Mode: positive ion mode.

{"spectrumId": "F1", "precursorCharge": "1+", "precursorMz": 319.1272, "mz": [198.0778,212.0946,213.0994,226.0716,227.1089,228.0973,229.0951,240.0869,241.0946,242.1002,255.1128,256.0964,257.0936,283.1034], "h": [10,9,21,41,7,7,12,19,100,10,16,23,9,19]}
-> Likely formula C16H18N2O5 ([M+H]+, ion C16H19N2O5+). (p = 0.92). RT 199 s.
Structure candidates for C16H18N2O5 [M+H]+, most likely first: 0.09 C=CC1=C(C)C(O)(C=C2NC(=O)C(CCC(=O)O)=C2C)NC1=O | 0.08 C=CC1=C(C)C(=O)NC1(O)C=C1NC(=O)C(CCC(=O)O)=C1C | 0.05 C=CC1=C(C)C(=O)NC1=CC1(O)NC(=O)C(CCC(=O)O)=C1C | 0.78 something else
Assigned peaks: 283.1034 C16H15N2O3+ | 256.0964 C15H14NO3+ | 255.1128 C15H15N2O2+ | 241.0946 C14H13N2O2+ | 229.0951 C13H13N2O2+ | 213.0994 C13H13N2O+

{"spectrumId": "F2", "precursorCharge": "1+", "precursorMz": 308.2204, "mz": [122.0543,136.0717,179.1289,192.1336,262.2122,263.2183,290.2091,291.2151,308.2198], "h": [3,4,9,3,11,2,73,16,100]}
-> Likely formula C18H29NO3 ([M+H]+, ion C18H30NO3+). (p = 1.00). RT 239 s.
Assigned peaks: 308.2198 precursor | 290.2091 C18H28NO2+ | 262.2122 C17H28NO+

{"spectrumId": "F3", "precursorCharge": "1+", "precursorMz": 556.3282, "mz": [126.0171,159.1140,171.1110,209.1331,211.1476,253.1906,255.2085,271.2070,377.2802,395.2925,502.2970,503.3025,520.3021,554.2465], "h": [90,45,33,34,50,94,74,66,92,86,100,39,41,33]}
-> Best ion formula, uncertain: C29H50NO7S+. (p = 0.71). RT 263 s.
Assigned peaks: 520.3021 C29H46NO5S+ | 502.2970 C29H44NO4S+ | 271.2070 C16H31OS+ | 255.2085 C19H27+ | 253.1906 C19H25+ | 209.1331 C13H21S+ | 159.1140 C12H15+ | 126.0171 C5H4NO3+

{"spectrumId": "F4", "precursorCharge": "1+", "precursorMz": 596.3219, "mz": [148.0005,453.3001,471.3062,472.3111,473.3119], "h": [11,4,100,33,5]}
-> Likely formula C29H51NO8S ([M+Na]+, ion C29H51NNaO8S+). (p = 0.98). RT 263 s.
Structure candidates for C29H51NO8S [M+Na]+, most likely first: 0.07 CC(CCC(O)C(C)C1C(O)CC2C3C(O)CC4CC(O)CCC4(C)C3CCC21C)C(=O)NCCS(=O)(=O)O (in silico) | 0.04 CC(CCC(O)C(C)C1CCC2C3C(O)CC4CC(O)CCC4(C)C3CC(O)C12C)C(=O)NCCS(=O)(=O)O (in silico) | 0.04 CC(CCCC(C)C1CC(O)C2C3CC(O)C4(O)CC(O)CCC4(C)C3CCC12C)C(=O)NCCS(=O)(=O)O | 0.85 something else

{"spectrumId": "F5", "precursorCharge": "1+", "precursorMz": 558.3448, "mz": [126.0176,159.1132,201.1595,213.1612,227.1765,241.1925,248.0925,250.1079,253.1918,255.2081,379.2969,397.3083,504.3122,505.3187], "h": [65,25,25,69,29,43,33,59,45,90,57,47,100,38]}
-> Ion formula C29H52NO7S+; adduct and structure open. (p = 1.00). RT 281 s.
Assigned peaks: 504.3122 C29H46NO4S+ | 255.2081 C19H27+ | 253.1918 C19H25+ | 250.1079 C10H20NO4S+ | 248.0925 C10H18NO4S+ | 241.1925 C18H25+ | 227.1765 C17H23+ | 213.1612 C16H21+ | 126.0176 C5H4NO3+

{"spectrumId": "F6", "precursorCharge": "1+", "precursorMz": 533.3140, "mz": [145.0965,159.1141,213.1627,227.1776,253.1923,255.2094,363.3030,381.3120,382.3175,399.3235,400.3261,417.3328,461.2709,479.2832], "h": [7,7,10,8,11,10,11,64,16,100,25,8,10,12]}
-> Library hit: CC(CCCC(C)(O)COS(=O)(=O)O)C1CCC2C3C(O)CC4CC(O)CCC4(C)C3CC(O)C12C; C27H48O8S; [M+H]+. RT 285 s.
Assigned peaks: 461.2709 C27H41O4S+ | 417.3328 C24H49O3S+ | 399.3235 C24H47O2S+ | 381.3120 C24H45OS+ | 363.3030 C24H43S+ | 253.1923 C19H25+ | 227.1776 C17H23+ | 213.1627 C16H21+ | 159.1141 C12H15+

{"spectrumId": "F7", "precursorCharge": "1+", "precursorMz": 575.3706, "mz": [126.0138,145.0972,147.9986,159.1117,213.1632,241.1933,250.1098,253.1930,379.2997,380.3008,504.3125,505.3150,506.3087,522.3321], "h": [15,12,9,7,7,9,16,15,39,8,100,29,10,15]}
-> Likely formula C29H51NO7S ([M+NH4]+, ion C29H55N2O7S+). Likely class: Steroids and steroid derivatives. (p = 0.93). RT 295 s.
Structure candidates for C29H51NO7S [M+NH4]+, most likely first: 0.47 CC(CCCC(C)C1CCC2C3C(O)CC4CC(O)CCC4(C)C3CC(O)C12C)C(=O)NCCS(=O)(=O)O | 0.53 something else
Assigned peaks: 506.3087 C25H48NO7S+ | 504.3125 C29H46NO4S+ | 253.1930 C19H25+ | 250.1098 C10H20NO4S+ | 241.1933 C18H25+ | 159.1117 C7H15N2O2+ | 145.0972 C6H13N2O2+

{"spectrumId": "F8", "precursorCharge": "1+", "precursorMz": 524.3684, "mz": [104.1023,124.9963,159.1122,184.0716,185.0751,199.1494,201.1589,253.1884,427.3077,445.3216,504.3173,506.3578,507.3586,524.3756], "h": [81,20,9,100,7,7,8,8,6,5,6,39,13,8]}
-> Ion formula C26H55NO7P+; adduct and structure open. Likely class: Glycerophospholipids. (p = 0.99). RT 306 s.
Assigned peaks: 506.3578 C26H53NO6P+ | 253.1884 C12H30O3P+ | 184.0716 C5H15NO4P+

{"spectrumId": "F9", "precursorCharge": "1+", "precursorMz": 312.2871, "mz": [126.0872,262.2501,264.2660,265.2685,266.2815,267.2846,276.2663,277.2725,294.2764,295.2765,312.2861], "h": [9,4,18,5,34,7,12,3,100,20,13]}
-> Ion formula C19H38NO2+; adduct and structure open. (p = 1.00). RT 315 s.
Assigned peaks: 312.2861 precursor | 294.2764 C19H36NO+ | 276.2663 C19H34N+ | 266.2815 C18H36N+ | 264.2660 C18H34N+

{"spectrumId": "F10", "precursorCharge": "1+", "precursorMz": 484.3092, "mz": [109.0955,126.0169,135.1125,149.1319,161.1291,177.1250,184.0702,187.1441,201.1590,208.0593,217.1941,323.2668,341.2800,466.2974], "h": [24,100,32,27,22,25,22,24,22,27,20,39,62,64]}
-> Level 3: C26H45NO5S | [M+H]+ | Taurolithocholic acid or isomer | CC(CCC(=O)NCCS(=O)(=O)O)C1CCC2C3CCC4CC(O)CCC4(C)C3CCC12C The spectrum does not separate it from CC(CCC(=O)NCCS(=O)(=O)O)C1CCC2C3CCC4CCCCC4(C)C3CC(O)C12C. RT 319 s.
Assigned peaks: 466.2974 C26H44NO4S+ | 341.2800 C24H37O+ | 323.2668 C24H35+ | 208.0593 C10H10NO4+ | 177.1250 C12H17O+ | 149.1319 C11H17+ | 126.0169 C5H4NO3+

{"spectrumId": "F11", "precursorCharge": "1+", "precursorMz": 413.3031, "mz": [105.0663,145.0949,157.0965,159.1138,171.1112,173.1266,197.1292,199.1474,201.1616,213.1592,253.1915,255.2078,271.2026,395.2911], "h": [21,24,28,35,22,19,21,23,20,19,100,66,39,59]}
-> Ion formula C27H41O3+; adduct and structure open. Likely class: Steroids and steroid derivatives. (p = 1.00). RT 340 s.
Assigned peaks: 395.2911 C27H39O2+ | 271.2026 C19H27O+ | 255.2078 C19H27+ | 253.1915 C19H25+ | 201.1616 C15H21+ | 199.1474 C15H19+ | 197.1292 C15H17+ | 159.1138 C12H15+

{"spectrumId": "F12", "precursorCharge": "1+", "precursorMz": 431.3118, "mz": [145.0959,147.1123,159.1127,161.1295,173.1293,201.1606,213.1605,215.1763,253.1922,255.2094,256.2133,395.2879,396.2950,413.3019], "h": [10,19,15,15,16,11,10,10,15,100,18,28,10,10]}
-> Ion formula C27H43O4+; adduct and structure open. Likely class: Steroids and steroid derivatives. (p = 1.00). RT 340 s.
Assigned peaks: 413.3019 C27H41O3+ | 395.2879 C27H39O2+ | 255.2094 C19H27+ | 253.1922 C19H25+ | 215.1763 C16H23+ | 213.1605 C16H21+ | 201.1606 C15H21+ | 173.1293 C13H17+ | 161.1295 C12H17+

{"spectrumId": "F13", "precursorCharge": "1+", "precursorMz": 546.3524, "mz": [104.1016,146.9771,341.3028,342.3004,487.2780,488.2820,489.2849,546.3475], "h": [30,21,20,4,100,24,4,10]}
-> LPC 18:0, C26H54NO7P, [M+Na]+ (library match). RT 384 s.
Assigned peaks: 546.3475 precursor | 487.2780 C23H45NaO7P+ | 341.3028 C21H41O3+

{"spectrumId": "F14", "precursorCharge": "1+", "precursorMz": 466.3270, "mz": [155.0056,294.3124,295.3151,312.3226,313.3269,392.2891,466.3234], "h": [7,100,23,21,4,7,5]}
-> Likely formula C23H48NO6P ([M+H]+, ion C23H49NO6P+). (p = 0.98). RT 393 s.
Structure candidates for C23H48NO6P [M+H]+, most likely first: 0.09 CCCCCCCCC=CCCCCCCCCNCCOP(=O)(O)OCC(O)CO (in silico) | 0.91 something else
Assigned peaks: 466.3234 precursor | 392.2891 C20H43NO4P+ | 312.3226 C20H42NO+ | 294.3124 C20H40N+

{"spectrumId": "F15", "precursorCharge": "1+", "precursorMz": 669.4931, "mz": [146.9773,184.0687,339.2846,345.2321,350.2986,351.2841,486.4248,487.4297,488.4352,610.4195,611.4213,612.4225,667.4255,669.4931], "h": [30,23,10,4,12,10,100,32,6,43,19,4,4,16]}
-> Likely formula C35H71N2O6P ([M+Na]+, ion C35H71N2NaO6P+). (p = 0.94). RT 444 s.
Assigned peaks: 669.4931 precursor | 610.4195 C32H62NNaO6P+

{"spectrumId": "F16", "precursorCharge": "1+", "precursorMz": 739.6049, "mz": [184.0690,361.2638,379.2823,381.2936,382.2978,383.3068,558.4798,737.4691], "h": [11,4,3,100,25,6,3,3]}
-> Ion formula C42H84NaO8+; adduct and structure open. (p = 0.96). RT 460 s.
Assigned peaks: 383.3068 C21H44NaO4+

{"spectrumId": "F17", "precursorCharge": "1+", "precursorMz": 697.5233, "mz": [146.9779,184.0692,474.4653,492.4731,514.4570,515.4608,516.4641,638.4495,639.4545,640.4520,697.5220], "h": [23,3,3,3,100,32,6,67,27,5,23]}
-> [M+Na]+ of SM 32:1;O2, C37H75N2O6P. (p = 0.94). RT 475 s.
Assigned peaks: 697.5220 precursor | 638.4495 C34H66NNaO6P+

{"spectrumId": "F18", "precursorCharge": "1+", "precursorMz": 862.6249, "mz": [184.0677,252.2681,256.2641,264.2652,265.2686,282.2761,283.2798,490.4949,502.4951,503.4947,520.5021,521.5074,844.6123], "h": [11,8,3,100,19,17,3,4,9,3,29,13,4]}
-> C46H87NO13, seen as [M+H]+: Hex2Cer 18:1;O2/16:0. Double-bond positions are not determined. RT 501 s.
Assigned peaks: 844.6123 C46H86NO12+ | 502.4951 C34H64NO+ | 490.4949 C33H64NO+ | 282.2761 C18H36NO+ | 264.2652 C18H34N+ | 252.2681 C17H34N+

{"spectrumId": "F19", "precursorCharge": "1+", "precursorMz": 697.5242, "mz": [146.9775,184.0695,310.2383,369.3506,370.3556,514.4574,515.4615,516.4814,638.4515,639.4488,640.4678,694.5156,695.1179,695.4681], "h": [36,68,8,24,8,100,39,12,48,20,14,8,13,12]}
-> Likely formula C37H75N2O6P ([M+Na]+, ion C37H75N2NaO6P+). (p = 0.92). RT 507 s.
Assigned peaks: 640.4678 C34H68NNaO6P+ | 638.4515 C34H66NNaO6P+ | 369.3506 C27H45+

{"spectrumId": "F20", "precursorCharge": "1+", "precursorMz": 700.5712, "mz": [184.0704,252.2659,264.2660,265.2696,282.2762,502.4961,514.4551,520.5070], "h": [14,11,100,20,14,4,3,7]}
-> [M+H]+ of HexCer 18:1;O2/16:0, C40H77NO8 (rule-based lipid annotation). RT 517 s.
Assigned peaks: 520.5070 C34H66NO2+ | 282.2762 C18H36NO+ | 264.2660 C18H34N+ | 252.2659 C17H34N+

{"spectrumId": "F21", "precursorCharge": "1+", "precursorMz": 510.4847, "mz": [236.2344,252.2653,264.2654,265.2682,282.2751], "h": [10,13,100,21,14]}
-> ceramide; Cer 18:1;O2/14:0; C32H63NO3; [M+H]+. Double-bond positions are not determined. RT 533 s.
Assigned peaks: 282.2751 C18H36NO+ | 264.2654 C18H34N+ | 252.2653 C17H34N+ | 236.2344 C16H30N+

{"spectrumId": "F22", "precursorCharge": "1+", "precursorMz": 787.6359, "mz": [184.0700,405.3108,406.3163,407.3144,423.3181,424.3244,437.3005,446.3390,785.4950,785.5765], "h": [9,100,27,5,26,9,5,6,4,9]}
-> Ion formula C54H84NaO2+; adduct and structure open. (p = 1.00). RT 543 s.

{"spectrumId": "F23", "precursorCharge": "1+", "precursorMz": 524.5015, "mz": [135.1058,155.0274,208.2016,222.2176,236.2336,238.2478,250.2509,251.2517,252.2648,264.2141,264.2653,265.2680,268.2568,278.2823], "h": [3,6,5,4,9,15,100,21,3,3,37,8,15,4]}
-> Likely formula C33H65NO3 ([M+H]+, ion C33H66NO3+). Likely class: Sphingolipids. (p = 0.96). RT 549 s.
Assigned peaks: 278.2823 C19H36N+ | 264.2653 C18H34N+ | 250.2509 C17H32N+ | 236.2336 C16H30N+ | 222.2176 C15H28N+

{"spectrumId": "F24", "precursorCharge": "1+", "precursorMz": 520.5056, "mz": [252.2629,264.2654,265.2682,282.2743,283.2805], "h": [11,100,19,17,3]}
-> Head-group and chain ions give ceramide: Cer 18:1;O2/16:0, C34H67NO3, [M+H-H2O]+. Double-bond positions are not determined. RT 562 s.
Assigned peaks: 282.2743 C18H36NO+ | 264.2654 C18H34N+

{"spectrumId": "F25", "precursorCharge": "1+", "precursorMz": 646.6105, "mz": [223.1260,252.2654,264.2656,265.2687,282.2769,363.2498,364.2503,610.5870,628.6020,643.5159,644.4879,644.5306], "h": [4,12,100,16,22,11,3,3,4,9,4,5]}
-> Lipid: Cer 18:1;O2/24:2 (C42H79NO3, [M+H]+). Double-bond positions are not determined. RT 565 s.
Assigned peaks: 628.6020 C42H78NO2+ | 282.2769 C18H36NO+ | 264.2656 C18H34N+ | 252.2654 C17H34N+

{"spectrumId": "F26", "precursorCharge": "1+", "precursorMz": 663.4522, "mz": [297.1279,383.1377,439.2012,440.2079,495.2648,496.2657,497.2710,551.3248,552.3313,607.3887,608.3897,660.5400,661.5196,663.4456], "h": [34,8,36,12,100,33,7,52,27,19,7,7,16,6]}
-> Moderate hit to Tris(2,4-di-tert-butylphenyl)phosphate, CC(C)(C)c1cc(C(C)(C)C)ccc1OP(=O)(Oc1ccc(C(C)(C)C)cc1C(C)(C)C)Oc1ccc(C(C)(C)C)cc1C(C)(C)C; C42H63O4P as [M+H]+. The formula is firmer than the structure. RT 588 s.
Assigned peaks: 663.4456 precursor | 607.3887 C38H56O4P+ | 551.3248 C34H48O4P+ | 495.2648 C30H40O4P+ | 439.2012 C26H32O4P+ | 383.1377 C22H24O4P+

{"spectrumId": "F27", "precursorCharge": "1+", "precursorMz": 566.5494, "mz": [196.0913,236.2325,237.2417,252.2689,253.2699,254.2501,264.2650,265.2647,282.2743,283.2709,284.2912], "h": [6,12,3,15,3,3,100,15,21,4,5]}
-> ceramide; Cer 18:1;O2/18:0; C36H71NO3; [M+H]+. RT 594 s.
Assigned peaks: 284.2912 C18H38NO+ | 282.2743 C18H36NO+ | 264.2650 C18H34N+ | 236.2325 C16H30N+

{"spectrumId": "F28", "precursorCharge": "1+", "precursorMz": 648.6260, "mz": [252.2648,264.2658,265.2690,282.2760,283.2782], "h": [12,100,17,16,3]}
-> ceramide; Cer 18:1;O2/24:1; C42H81NO3; [M+H]+. RT 684 s.
Assigned peaks: 282.2760 C18H36NO+ | 264.2658 C18H34N+ | 252.2648 C17H34N+

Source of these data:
Source given for the study: animalia
MS platform: maXis
Preparation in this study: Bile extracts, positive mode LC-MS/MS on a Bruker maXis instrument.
Method: positive mode LC-MS/MS, maXis
Material: bile
Study: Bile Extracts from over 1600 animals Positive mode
